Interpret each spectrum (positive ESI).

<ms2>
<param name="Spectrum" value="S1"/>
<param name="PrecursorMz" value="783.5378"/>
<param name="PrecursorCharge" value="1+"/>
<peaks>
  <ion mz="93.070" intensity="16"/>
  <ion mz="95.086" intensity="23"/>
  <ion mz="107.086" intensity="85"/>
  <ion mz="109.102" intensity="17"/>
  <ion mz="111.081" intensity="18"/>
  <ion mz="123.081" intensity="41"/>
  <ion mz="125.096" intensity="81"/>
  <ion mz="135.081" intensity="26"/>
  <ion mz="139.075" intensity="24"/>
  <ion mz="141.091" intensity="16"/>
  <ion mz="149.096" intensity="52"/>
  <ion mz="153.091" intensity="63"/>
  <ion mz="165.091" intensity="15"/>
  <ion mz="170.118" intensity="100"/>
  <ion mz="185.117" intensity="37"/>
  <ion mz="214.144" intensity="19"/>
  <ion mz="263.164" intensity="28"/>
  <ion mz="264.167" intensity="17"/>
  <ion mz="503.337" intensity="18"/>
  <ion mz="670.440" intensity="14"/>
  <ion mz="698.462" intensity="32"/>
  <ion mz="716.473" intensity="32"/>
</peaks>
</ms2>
Likely formula C42H71NO11 ([M+NH4]+, ion C42H75N2O11+). Eluted at 894 s.
Possible structures for C42H71NO11 [M+NH4]+ (probability): 0.12 COC1CC(CC2CCC(C)C(C(C)C(N)=O)O2)OC2(OC(C)(C3CCC(C)(C4OC(C5OC(O)(COC(C)=O)C(C)CC5C)CC4C)O3)CC2C)C1C (in silico) | 0.88 not listed

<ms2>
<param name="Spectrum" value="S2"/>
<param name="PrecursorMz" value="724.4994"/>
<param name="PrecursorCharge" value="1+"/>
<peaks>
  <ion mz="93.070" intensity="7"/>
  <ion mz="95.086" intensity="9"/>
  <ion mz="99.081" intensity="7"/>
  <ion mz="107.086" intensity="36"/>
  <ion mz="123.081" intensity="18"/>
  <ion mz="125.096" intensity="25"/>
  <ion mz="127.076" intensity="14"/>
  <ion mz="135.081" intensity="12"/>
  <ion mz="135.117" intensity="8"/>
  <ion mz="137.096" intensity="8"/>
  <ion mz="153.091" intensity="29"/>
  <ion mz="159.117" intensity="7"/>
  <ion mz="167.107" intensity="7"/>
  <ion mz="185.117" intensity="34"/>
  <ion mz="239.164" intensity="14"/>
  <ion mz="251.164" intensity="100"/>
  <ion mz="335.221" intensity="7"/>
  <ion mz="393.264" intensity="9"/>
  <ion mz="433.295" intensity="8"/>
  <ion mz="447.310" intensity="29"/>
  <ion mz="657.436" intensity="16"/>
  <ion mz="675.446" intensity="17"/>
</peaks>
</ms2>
Ion formula C40H70NO10+; adduct and structure open. This ion alone may not settle the call. Eluted at 867 s.

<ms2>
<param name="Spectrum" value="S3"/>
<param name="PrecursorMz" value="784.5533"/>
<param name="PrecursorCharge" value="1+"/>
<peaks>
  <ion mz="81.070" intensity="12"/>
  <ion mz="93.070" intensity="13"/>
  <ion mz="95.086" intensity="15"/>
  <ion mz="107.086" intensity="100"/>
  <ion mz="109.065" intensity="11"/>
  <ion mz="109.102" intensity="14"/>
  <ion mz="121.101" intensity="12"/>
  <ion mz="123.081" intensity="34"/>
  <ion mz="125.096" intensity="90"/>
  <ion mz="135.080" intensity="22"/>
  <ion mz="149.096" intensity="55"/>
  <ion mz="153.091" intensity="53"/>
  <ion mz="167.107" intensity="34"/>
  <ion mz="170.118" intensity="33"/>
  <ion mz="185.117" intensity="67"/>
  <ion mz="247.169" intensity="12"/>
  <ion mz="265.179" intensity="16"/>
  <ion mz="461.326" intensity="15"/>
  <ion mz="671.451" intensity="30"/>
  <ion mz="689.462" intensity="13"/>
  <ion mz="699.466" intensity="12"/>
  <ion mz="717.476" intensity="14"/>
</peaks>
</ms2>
Ion formula C43H78NO11+; adduct and structure open. Eluted at 885 s.

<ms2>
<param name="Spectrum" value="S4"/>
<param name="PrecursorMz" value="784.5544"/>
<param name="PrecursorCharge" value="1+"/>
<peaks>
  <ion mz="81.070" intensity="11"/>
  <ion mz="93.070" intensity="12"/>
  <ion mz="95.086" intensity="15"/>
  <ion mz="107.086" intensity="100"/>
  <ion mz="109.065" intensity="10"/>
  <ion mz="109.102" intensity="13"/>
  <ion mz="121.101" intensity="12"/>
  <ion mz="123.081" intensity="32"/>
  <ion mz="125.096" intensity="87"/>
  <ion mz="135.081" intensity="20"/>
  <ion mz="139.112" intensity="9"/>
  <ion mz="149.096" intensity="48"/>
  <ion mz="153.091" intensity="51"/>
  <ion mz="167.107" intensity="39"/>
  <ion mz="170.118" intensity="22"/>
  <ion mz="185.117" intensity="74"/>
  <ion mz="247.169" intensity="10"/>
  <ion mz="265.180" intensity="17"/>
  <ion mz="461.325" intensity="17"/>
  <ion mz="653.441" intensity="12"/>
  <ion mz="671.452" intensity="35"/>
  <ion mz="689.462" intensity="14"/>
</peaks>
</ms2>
Ion formula C43H78NO11+; adduct and structure open. Eluted at 884 s.

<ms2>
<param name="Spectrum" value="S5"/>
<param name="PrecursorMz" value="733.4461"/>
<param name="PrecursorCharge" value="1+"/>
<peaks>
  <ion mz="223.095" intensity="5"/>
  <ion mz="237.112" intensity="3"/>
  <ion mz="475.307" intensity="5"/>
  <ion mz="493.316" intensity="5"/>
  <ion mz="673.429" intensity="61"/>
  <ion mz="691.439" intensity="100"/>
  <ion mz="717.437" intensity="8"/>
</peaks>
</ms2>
Unassigned. Eluted at 872 s.

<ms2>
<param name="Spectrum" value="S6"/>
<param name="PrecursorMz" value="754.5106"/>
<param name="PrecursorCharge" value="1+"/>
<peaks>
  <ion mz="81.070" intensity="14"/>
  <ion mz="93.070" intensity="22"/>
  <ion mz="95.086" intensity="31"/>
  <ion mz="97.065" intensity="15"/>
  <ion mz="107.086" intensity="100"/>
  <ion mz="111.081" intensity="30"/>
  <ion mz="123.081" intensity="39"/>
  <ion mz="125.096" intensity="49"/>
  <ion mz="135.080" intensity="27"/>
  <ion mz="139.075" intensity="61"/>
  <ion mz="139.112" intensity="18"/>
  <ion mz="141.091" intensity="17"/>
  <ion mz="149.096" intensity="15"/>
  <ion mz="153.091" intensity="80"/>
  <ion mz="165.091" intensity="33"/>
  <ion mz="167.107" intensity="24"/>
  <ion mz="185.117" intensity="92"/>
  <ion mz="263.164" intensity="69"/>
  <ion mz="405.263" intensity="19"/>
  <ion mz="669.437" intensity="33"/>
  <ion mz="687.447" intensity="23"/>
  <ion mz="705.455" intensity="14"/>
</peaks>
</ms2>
Likely formula C41H68O11 ([M+NH4]+, ion C41H72NO11+). Eluted at 887 s.

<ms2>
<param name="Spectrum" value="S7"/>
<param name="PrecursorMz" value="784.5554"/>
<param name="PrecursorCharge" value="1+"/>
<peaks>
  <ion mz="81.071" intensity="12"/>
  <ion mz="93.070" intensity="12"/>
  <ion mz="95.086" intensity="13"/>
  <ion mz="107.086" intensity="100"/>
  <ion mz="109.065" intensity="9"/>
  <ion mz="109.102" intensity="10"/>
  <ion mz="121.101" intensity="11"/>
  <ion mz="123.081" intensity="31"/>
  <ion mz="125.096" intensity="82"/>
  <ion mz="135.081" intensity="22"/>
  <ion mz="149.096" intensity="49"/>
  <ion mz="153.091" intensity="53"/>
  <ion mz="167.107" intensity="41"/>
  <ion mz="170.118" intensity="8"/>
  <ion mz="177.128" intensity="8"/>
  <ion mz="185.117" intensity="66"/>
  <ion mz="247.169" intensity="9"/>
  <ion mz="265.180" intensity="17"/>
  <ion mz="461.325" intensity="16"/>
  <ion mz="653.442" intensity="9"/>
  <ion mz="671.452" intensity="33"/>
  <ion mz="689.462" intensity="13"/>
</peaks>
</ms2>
Likely formula C43H74O11 ([M+NH4]+, ion C43H78NO11+). Eluted at 881 s.

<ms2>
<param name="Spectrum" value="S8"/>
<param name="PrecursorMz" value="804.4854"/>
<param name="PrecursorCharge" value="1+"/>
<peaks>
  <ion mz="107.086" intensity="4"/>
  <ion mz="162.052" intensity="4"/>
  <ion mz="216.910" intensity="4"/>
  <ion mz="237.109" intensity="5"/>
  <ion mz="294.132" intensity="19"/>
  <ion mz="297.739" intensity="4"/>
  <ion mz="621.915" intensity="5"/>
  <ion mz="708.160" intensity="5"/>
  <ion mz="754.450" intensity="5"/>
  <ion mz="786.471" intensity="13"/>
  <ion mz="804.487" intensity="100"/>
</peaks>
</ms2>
No confident match or formula. Eluted at 864 s.

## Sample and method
Sample origin: Streptomyces sp. 11-1-2
MS platform: Q Exactive
Preparation in this study: Agar plate cultures extracted with ethyl acetate, dried, redissolved in methanol; Vanquish UHPLC, C18 column, water/acetonitrile with formic acid gradient, Q Exactive Orbitrap, mixed polarity mode.
Sample metadata: medium: yeast extract-malt extract-starch agar; material: agar culture ethyl acetate extract; strain: 11-1-2; genotype: wild type; time: 14 days
Title: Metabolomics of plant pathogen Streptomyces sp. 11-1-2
